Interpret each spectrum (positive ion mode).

MsmsSpectrum(Spectrum="S1", PrecursorCharge="1+", Precursor=414.3209, ms2={414.319: (100.00, "precursor"), 95.085: (69.73, "C7H11+"), 109.101: (64.99, "C8H13+"), 211.205: (42.19, "C14H27O+"), 123.115: 35.55, 144.103: 29.03, 193.195: (24.69, "C14H25+"), 137.132: (23.61, "C10H17+"), 81.069: (21.03, "C6H9+"), 111.117: (20.48, "C8H15+"), 110.103: 13.98, 96.087: 13.57, 187.150: 12.48, 151.145: 10.45, 85.030: 9.77, 152.148: 8.69, 199.152: 8.41, 131.086: (8.14, "C10H11+"), 223.148: (8.01, "C17H19+ (loss of C6H25NO5)"), 145.099: 7.87, 253.193: 7.87, 125.131: (7.73, "C9H17+"), 212.208: 7.73, 178.165: 7.06, 97.101: (6.92, "C7H13+"), 85.062: 6.65, 355.239: 6.51, 105.071: 5.56})
ID: Ion formula C23H44NO5+; adduct and structure open. (p = 0.99). Retention time: 202 s.

MsmsSpectrum(Spectrum="S2", PrecursorCharge="1+", Precursor=417.3351, ms2={177.127: (100.00, "C12H17O+"), 97.064: (60.89, "C6H9O+"), 399.325: (43.95, "C27H43O2+ (loss of H2O)"), 159.116: (40.38, "C12H15+"), 175.109: 36.84, 147.117: (30.86, "C11H15+"), 109.064: (28.76, "C7H9O+"), 133.100: (26.17, "C10H13+"), 135.117: (24.72, "C10H15+"), 107.087: 23.43, 381.312: (23.43, "C27H41O+ (loss of 2 H2O)"), 149.096: (23.27, "C10H13O+"), 215.141: (23.10, "C15H19O+"), 149.130: 21.48, 119.084: 19.07, 143.084: (19.07, "C11H11+"), 229.159: (19.07, "C16H21O+ (loss of C11H24O2)"), 145.103: 18.90, 199.151: 18.90, 123.118: 18.58, 95.084: (17.61, "C7H11+"), 147.081: 17.61, 121.100: 17.44, 185.133: (16.80, "C14H17+"), 178.130: 16.32, 417.334: (16.32, "precursor"), 125.061: 15.19, 163.114: 15.19})
ID: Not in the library, but it fragments like 7alpha-Hydroxy-4-cholesten-3-one (CC(C)CCCC(C)C1CCC2C3C(O)C=C4CC(=O)CCC4(C)C3CCC12C) offset by +15.9949 = +O. Formula C27H44O3, [M+H]+. Most simply an extra oxygen (hydroxylated or oxidized form), position undetermined. The formula is firmer than the structure. Retention time: 238 s.

MsmsSpectrum(Spectrum="S3", PrecursorCharge="1+", Precursor=448.3415, ms2={448.340: (100.00, "precursor"), 85.029: (42.99, "C4H5O2+"), 133.102: 27.88, 144.102: (27.17, "C7H14NO2+"), 93.069: (19.32, "C7H9+"), 119.087: 18.48, 105.069: (16.38, "C8H9+"), 162.022: 15.97, 107.084: (13.31, "C8H11+"), 95.084: 13.02, 123.118: 12.46, 243.198: (11.77, "C17H25N+•"), 86.033: 11.21, 145.101: (10.93, "C11H13+"), 171.119: 10.78, 109.103: 10.50, 203.181: 10.08, 131.088: 9.52, 157.047: 9.11, 172.117: 9.11, 103.040: (8.97, "C4H7O3+"), 143.085: (8.54, "C11H11+"), 91.053: 8.12, 159.118: 7.98, 389.269: (7.98, "C24H37O4+ (loss of C3H9N)"), 161.135: 7.70, 263.101: 7.70, 121.101: (7.56, "C9H13+")})
ID: [M+H]+ of CAR 20:4, C27H45NO4 (rule-based lipid annotation). The chain is known only by its carbons and double bonds. Retention time: 249 s.

MsmsSpectrum(Spectrum="S4", PrecursorCharge="1+", Precursor=379.2835, ms2={171.117: (100.00, "C13H15+"), 157.103: 83.98, 121.101: (70.80, "C9H13+"), 133.100: (68.02, "C10H13+"), 105.069: (67.58, "C8H9+"), 203.181: 63.62, 131.085: (62.60, "C10H11+"), 147.116: (62.01, "C11H15+"), 93.070: (56.01, "C7H9+"), 143.085: (54.39, "C11H11+"), 91.055: (53.22, "C7H7+"), 287.236: (51.42, "C20H31O+ (loss of C3H8O3)"), 119.085: (40.80, "C9H11+"), 175.149: 40.60, 161.133: (40.41, "C12H17+"), 185.134: 39.60, 161.097: 36.79, 189.165: 35.01, 269.225: (34.40, "C20H29+ (loss of C3H10O4)"), 145.103: 31.59, 149.097: 31.40, 129.070: (30.81, "C10H9+"), 259.208: 26.81, 117.070: (26.61, "C9H9+"), 135.081: 26.00, 175.111: (24.80, "C12H15O+"), 377.267: 24.80, 135.115: 24.19})
ID: Ion formula C23H39O4+; adduct and structure open. (p = 0.97). Retention time: 297 s.

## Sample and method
Source: Mus musculus
Instrument: impact
Study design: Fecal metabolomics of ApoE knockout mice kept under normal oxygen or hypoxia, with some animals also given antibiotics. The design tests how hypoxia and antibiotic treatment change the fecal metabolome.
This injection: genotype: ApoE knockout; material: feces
Project: ApoE-Knockout Mice Hypoxia Antibiotics
Tags: Fecal, Mouse, Hypoxia
